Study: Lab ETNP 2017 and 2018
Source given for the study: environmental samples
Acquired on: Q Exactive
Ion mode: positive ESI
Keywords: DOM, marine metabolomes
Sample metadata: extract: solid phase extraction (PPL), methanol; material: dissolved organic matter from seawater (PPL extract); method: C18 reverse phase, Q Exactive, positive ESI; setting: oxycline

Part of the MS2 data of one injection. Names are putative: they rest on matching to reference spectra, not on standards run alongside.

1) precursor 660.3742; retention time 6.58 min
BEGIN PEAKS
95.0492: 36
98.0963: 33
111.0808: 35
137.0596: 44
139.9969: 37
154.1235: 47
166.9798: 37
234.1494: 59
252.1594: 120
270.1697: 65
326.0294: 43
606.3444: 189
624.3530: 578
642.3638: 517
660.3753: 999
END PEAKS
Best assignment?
Best ion formula, uncertain: C36H54NO10+. Likely class: Steroids and steroid derivatives. Confidence 0.87.
Peak formulas, by exact mass: 95.0492 C6H7O+; 98.0963 C6H12N+; 111.0808 C7H11O+; 137.0596 C8H9O2+; 154.1235 C9H16NO+; 234.1494 C14H20NO2+; 252.1594 C14H22NO3+; 270.1697 C14H24NO4+; 606.3444 C36H48NO7+ (3 H2O lost); 624.3530 C36H50NO8+ (2 H2O lost); 642.3638 C36H52NO9+ (H2O lost); 660.3753 C36H54NO10+ precursor

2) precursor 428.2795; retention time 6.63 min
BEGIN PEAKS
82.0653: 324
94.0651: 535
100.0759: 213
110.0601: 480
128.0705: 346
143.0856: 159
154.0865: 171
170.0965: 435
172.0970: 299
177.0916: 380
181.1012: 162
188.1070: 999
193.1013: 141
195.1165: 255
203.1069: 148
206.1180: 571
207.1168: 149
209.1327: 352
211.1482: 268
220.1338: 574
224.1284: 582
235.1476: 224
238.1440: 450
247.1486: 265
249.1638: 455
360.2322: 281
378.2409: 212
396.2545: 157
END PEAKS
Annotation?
Best ion formula, uncertain: C26H38NO4+. Another ion of the same compound would help confirm this. Confidence 0.53.
Peak formulas, by exact mass: 82.0653 C5H8N+; 94.0651 C6H8N+; 100.0759 C5H10NO+; 110.0601 C6H8NO+; 128.0705 C6H10NO2+; 143.0856 C11H11+; 154.0865 C8H12NO2+; 170.0965 C12H12N+; 172.0970 C8H14NO3+; 177.0916 C11H13O2+; 181.1012 C14H13+; 188.1070 C12H14NO+; 193.1013 C15H13+; 195.1165 C15H15+; 203.1069 C13H15O2+; 206.1180 C12H16NO2+; 207.1168 C16H15+; 209.1327 C16H17+; 211.1482 C16H19+; 220.1338 C13H18NO2+; 224.1284 C12H18NO3+; 235.1476 C18H19+; 238.1440 C13H20NO3+; 249.1638 C19H21+; 360.2322 C25H30NO+ (CH8O3 lost); 396.2545 C25H34NO3+ (CH4O lost)

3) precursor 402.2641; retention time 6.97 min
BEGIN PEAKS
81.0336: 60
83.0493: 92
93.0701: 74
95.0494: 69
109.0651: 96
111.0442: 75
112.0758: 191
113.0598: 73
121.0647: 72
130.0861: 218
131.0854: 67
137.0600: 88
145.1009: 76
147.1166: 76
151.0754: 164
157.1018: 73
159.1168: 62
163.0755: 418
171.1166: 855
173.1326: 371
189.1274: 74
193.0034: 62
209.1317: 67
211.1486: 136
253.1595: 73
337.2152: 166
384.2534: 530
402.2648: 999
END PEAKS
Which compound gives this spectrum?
The ion is C24H36NO4+. Confidence 0.99.
Peak formulas, by exact mass: 81.0336 C5H5O+; 83.0493 C5H7O+; 93.0701 C7H9+; 95.0494 C6H7O+; 109.0651 C7H9O+; 111.0442 C6H7O2+; 112.0758 C6H10NO+; 113.0598 C6H9O2+; 121.0647 C8H9O+; 130.0861 C6H12NO2+; 131.0854 C10H11+; 137.0600 C8H9O2+; 145.1009 C11H13+; 147.1166 C11H15+; 151.0754 C9H11O2+; 157.1018 C12H13+; 159.1168 C12H15+; 163.0755 C10H11O2+; 171.1166 C13H15+; 173.1326 C13H17+; 189.1274 C13H17O+; 209.1317 C16H17+; 211.1486 C16H19+; 253.1595 C18H21O+; 337.2152 C23H29O2+ (CH7NO2 lost); 384.2534 C24H34NO3+ (H2O lost); 402.2648 C24H36NO4+ precursor
Chance of each structure for C24H35NO4 [M+H]+: Aspochalasin D, CC1=CC2C=C(C)C(C)C3C(CC(C)C)N=C(O)C23C(=O)C=CC(O)C(O)CC1 22%; CCC=CC(=O)NC1CC(C)C(CC=C(C)C=CC2CC(C)=CC(=O)O2)OC1C 4%; something else 74%

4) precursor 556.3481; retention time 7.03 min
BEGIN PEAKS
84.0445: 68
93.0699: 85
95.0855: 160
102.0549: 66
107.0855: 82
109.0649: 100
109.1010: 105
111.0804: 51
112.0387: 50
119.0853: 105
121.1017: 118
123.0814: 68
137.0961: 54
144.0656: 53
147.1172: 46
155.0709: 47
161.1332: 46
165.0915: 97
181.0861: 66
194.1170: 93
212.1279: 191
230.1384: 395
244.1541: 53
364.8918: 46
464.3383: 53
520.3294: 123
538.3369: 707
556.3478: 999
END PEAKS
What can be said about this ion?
The ion is C29H50NO9+. Confidence 0.97.
Peak formulas, by exact mass: 84.0445 C4H6NO+; 93.0699 C7H9+; 95.0855 C7H11+; 102.0549 C4H8NO2+; 107.0855 C8H11+; 109.0649 C7H9O+; 109.1010 C8H13+; 111.0804 C7H11O+; 112.0387 C5H6NO2+; 119.0853 C9H11+; 121.1017 C9H13+; 123.0814 C8H11O+; 137.0961 C9H13O+; 144.0656 C6H10NO3+; 147.1172 C11H15+; 155.0709 C8H11O3+; 161.1332 C12H17+; 165.0915 C10H13O2+; 181.0861 C10H13O3+; 194.1170 C11H16NO2+; 212.1279 C11H18NO3+; 230.1384 C11H20NO4+; 244.1541 C12H22NO4+; 464.3383 C27H46NO5+ (C2H4O4 lost); 538.3369 C29H48NO8+ (H2O lost); 556.3478 C29H50NO9+ precursor

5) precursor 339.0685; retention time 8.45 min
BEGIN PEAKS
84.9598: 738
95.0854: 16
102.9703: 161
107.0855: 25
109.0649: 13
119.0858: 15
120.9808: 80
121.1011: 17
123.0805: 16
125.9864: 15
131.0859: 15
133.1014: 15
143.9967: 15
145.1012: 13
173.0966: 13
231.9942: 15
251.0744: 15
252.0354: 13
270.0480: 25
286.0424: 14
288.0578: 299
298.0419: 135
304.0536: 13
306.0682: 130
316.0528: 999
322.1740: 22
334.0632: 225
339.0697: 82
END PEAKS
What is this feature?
No confident match or formula.

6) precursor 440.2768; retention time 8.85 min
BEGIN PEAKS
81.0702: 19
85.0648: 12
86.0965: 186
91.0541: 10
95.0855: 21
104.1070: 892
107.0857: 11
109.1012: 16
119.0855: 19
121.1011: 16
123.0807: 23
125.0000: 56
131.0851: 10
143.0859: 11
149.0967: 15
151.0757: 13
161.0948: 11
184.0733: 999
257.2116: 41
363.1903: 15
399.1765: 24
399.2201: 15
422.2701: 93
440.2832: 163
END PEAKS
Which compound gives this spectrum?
LPC 12:0, C20H42NO7P, [M+H]+; lysophosphatidylcholine by its class-specific fragments.
Peak formulas, by exact mass: 86.0965 C5H12N+; 104.1070 C5H14NO+; 125.0000 C2H6O4P+; 184.0733 C5H15NO4P+; 257.2116 C15H29O3+

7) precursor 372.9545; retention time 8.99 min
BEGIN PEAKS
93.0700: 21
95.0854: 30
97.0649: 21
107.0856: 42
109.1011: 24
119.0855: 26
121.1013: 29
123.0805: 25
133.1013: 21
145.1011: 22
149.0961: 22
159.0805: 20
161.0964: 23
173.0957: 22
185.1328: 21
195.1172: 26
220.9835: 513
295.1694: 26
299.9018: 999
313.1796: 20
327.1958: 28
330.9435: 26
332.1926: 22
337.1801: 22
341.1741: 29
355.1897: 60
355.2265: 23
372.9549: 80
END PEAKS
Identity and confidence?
C13H15Br2N2O+; most likely C13H14Br2N2O as [M+H]+. No structure assigned. Likely class: Indoles and derivatives. Confidence 0.96.
Peak formulas, by exact mass: 107.0856 C8H11+; 220.9835 C10H8BrN+•; 299.9018 C10H8Br2N+ (C3H7NO lost); 372.9549 C13H15Br2N2O+ precursor

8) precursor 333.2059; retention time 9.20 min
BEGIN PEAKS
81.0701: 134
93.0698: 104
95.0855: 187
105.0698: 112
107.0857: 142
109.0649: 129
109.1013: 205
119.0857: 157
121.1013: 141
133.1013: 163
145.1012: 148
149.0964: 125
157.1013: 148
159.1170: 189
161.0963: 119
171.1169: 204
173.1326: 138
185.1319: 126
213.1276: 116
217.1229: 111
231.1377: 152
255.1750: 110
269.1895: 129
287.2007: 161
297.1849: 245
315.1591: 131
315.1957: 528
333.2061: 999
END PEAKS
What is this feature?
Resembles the [M+H]+ spectrum of 3,8,12,16-tetramethyl-7,18-dioxatricyclo[13.3.0.06,8]octadeca-2,11,15-trien-17-one (CC1=CCCC2(C)OC2CCC(C)=CC2OC(=O)C(C)=C2CC1, m/z 317.2111); the precursor differs by +O. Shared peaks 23, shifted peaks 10. Formula C20H28O4, [M+H]+. The scaffold is a hypothesis.
Peak formulas, by exact mass: 81.0701 C6H9+; 93.0698 C7H9+; 95.0855 C7H11+; 105.0698 C8H9+; 107.0857 C8H11+; 109.0649 C7H9O+; 109.1013 C8H13+; 119.0857 C9H11+; 121.1013 C9H13+; 133.1013 C10H13+; 145.1012 C11H13+; 149.0964 C10H13O+; 157.1013 C12H13+; 159.1170 C12H15+; 161.0963 C11H13O+; 171.1169 C13H15+; 173.1326 C13H17+; 185.1319 C14H17+; 213.1276 C15H17O+; 217.1229 C14H17O2+; 269.1895 C19H25O+ (CH2O2 + H2O lost); 287.2007 C19H27O2+ (CH2O2 lost); 297.1849 C20H25O2+ (2 H2O lost); 315.1957 C20H27O3+ (H2O lost); 333.2061 C20H29O4+ precursor

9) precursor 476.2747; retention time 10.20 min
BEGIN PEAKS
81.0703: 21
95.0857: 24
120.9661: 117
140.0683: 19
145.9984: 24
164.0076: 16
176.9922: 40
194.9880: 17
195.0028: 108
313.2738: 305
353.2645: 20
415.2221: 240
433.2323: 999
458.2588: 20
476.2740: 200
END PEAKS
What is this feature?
LPE 16:0, C21H44NO7P, [M+Na]+ (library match). The spectrum gives chain length, not branching or attachment site. Compound class: lysophosphatidylethanolamine.
Peak formulas, by exact mass: 95.0857 C7H11+; 145.9984 C2H6NNaO3P+; 164.0076 C2H8NNaO4P+; 176.9922 C3H7NaO5P+; 195.0028 C3H9NaO6P+; 313.2738 C19H37O3+; 415.2221 C19H37NaO6P+ (C2H7NO lost); 433.2323 C19H39NaO7P+ (C2H5N lost); 476.2740 C21H44NNaO7P+ precursor

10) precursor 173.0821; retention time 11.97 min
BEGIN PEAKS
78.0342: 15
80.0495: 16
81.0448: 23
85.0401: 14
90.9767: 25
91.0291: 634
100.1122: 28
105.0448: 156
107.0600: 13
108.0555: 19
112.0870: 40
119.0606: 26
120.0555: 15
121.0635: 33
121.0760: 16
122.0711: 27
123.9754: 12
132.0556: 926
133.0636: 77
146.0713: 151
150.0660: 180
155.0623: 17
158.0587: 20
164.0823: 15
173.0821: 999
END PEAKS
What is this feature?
The ion is C9H9N4+. Confidence 0.96.
Peak formulas, by exact mass: 91.0291 C5H3N2+ (C4H6N2 lost); 105.0448 C6H5N2+ (C3H4N2 lost); 132.0556 C7H6N3+ (C2H3N lost); 146.0713 C8H8N3+ (HCN lost); 173.0821 C9H9N4+ precursor
